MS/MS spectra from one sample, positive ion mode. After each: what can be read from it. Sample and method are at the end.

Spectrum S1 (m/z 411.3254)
173.0958 [100.0] <C12H13O+> / 191.1060 [77.2] <C12H15O2+> / 175.1112 [18.1] <C12H15O+> / 393.3168 [14.4] / 145.1003 [11.3] <C11H13+> / 174.0993 [10.6] / 192.1099 [9.3] / 147.0795 [8.6] <C10H11O+> / 183.1152 [7.4] <C14H15+> / 123.0410 [7.3] / 69.0701 [7.2] <C5H9+> / 409.3112 [7.2] / 171.1155 [7.1] <C13H15+> / 411.3238 [7.1] <C28H43O2+ (precursor)> / 215.1422 [6.7] <C15H19O+ loss of C13H24O> / 213.1269 [6.6] <C15H17O+ loss of C13H26O> / 157.1001 [6.5] <C12H13+> / 187.1102 [5.9] <C13H15O+>
Result: Composition C28H43O2+; not identified further. Estimated probability 1.00. Elutes at 6.4 min.

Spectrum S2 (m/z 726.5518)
276.2683 [100.0] <C19H34N+> / 252.2319 [49.6] <C16H30NO+> / 528.4779 [36.2] <C35H62NO2+ loss of C6H14O7> / 510.4673 [35.5] / 348.2901 [22.8] <C22H38NO2+> / 546.4892 [21.0] / 277.2712 [19.9] / 294.2791 [16.9] <C19H36NO+> / 259.2422 [14.7] <C19H31+> / 498.4674 [14.7] <C34H60NO+> / 482.4724 [14.3] <C34H60N+> / 366.3009 [13.9] / 529.4819 [13.1] / 511.4709 [13.0] / 708.5421 [11.6] / 530.4901 [9.4] <C35H64NO2+ loss of C6H12O7> / 547.4918 [8.6] / 253.2355 [7.7]
Result: Lipid HexCer 35:3;O3 (C41H75NO9, [M+H]+); chains and positions are not fixed. Estimated probability 0.90. Elutes at 7.0 min.

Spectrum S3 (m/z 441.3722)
149.0956 [100.0] <C10H13O+> / 423.3613 [53.1] <C30H47O+ loss of H2O> / 441.3739 [37.7] <C30H49O2+ (precursor)> / 121.1006 [33.9] <C9H13+> / 424.3654 [21.0] / 111.0790 [17.7] / 123.0413 [14.5] / 231.1743 [13.9] <C16H23O+> / 137.1313 [13.3] <C10H17+> / 191.1801 [13.2] / 109.1006 [12.7] <C8H13+> / 83.0854 [11.1] <C6H11+> / 175.1123 [11.0] / 189.1631 [11.0] <C14H21+> / 173.1320 [10.7] <C13H17+> / 217.1586 [10.4] <C15H21O+> / 147.1167 [10.3] <C11H15+> / 95.0849 [10.3] <C7H11+>
Result: Composition C30H49O2+; not identified further. Estimated probability 0.99. Elutes at 7.0 min.

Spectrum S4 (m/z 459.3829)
149.0956 [100.0] <C10H13O+> / 423.3624 [64.3] <C30H47O+ loss of 2 H2O> / 457.3496 [44.8] / 441.3751 [40.0] / 121.1009 [39.9] <C9H13+> / 424.3671 [23.6] / 109.1001 [18.4] <C8H13+> / 137.1317 [15.4] <C10H17+> / 255.1177 [15.1] / 442.3745 [14.6] / 150.1004 [14.0] / 269.1367 [13.4] / 191.1778 [12.6] <C14H23+> / 111.0810 [12.4] <C7H11O+> / 123.0800 [10.9] <C8H11O+> / 189.1634 [10.2] <C14H21+> / 231.1742 [9.6] <C16H23O+> / 123.0411 [9.4]
Result: Ion C30H51O3+, likely [M+H]+ of C30H50O3; structure open. Estimated probability 0.96. Elutes at 7.0 min.

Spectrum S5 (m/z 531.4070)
104.9994 [100.0] <C3H5O2S+> / 529.4588 [16.5] / 255.1179 [9.0] / 345.2101 [8.6] / 85.1011 [8.3] <C6H13+> / 123.0409 [7.7] / 73.0286 [7.2] <C3H5O2+> / 197.0778 [6.6] / 122.0970 [6.0] / 181.0836 [6.0] / 195.0970 [5.8] / 123.0113 [4.9] <C3H7O3S+> / 529.2655 [4.6] / 77.0045 [4.5] <C2H5OS+> / 179.0681 [4.4] / 106.0030 [4.3] / 329.1580 [4.0] / 71.0855 [3.8]
Result: Ion C30H59O5S+, likely [M+H]+ of C30H58O5S; structure open. Estimated probability 0.95. Elutes at 7.5 min.
Structure candidates for C30H58O5S [M+H]+, most likely first: Didodecyl 3,3'-sulphinylbispropionate, CCCCCCCCCCCCOC(=O)CC[S+]([O-])CCC(=O)OCCCCCCCCCCCC: 22%; CCCCCCCCCCCCOC(=O)CCSCC(O)C(=O)OCCCCCCCCCCCC: 7%; CCCCCCCCCCCCOC(=O)CCSCCC(=O)OCCCCCCCCCCCCO (in silico): 4%; other: 67%

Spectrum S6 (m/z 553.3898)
313.1802 [100.0] <C15H30NaO3S+> / 553.3901 [42.6] <C30H58NaO5S+ (precursor)> / 122.0954 [18.1] / 314.1829 [15.7] / 123.0417 [13.8] <C5H8NaO2+> / 550.6278 [12.9] / 181.0825 [8.8] <C8H14NaO3+> / 237.1089 [8.2] <C11H18NaO4+> / 551.6353 [8.0] / 295.1504 [7.6] / 209.0777 [6.7] <C9H14NaO4+> / 263.1979 [6.6] <C15H28NaO2+> / 251.1274 [6.5] / 179.1062 [5.6] <C11H15O2+> / 193.0837 [5.3] <C9H14NaO3+> / 311.1482 [4.8] / 137.0569 [4.4] <C6H10NaO2+> / 195.0959 [4.2]
Result: Ion C30H58NaO5S+, likely [M+Na]+ of C30H58O5S; structure open. This ion alone may not settle the call. Estimated probability 0.90. Elutes at 7.5 min.

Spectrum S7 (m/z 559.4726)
279.2316 [100.0] <C18H31O2+> / 95.0850 [65.8] <C7H11+> / 123.1155 [53.2] <C9H15+> / 109.1006 [52.7] <C8H13+> / 81.0694 [35.6] <C6H9+> / 137.1312 [24.8] <C10H17+> / 261.2211 [19.5] <C18H29O+> / 67.0544 [15.1] <C5H7+> / 557.4948 [13.4] / 280.2369 [13.2] / 173.1300 [13.2] / 223.1687 [12.0] <C14H23O2+> / 149.1316 [11.9] <C11H17+> / 122.0952 [11.6] / 135.1157 [11.0] <C10H15+> / 147.1153 [10.8] <C11H15+> / 121.1013 [10.4] <C9H13+> / 161.1323 [10.3] <C12H17+>
Result: Composition C36H63O4+; not identified further. Class: Fatty Acyls. Estimated probability 0.91. Elutes at 7.8 min.

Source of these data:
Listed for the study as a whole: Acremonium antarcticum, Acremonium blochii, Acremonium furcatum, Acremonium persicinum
Mass spectrometer: impact HD
Preparation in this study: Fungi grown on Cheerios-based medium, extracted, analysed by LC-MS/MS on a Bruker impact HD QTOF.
Medium: Cheerios-based medium
Method: LC-MS/MS, Bruker impact HD
Dataset: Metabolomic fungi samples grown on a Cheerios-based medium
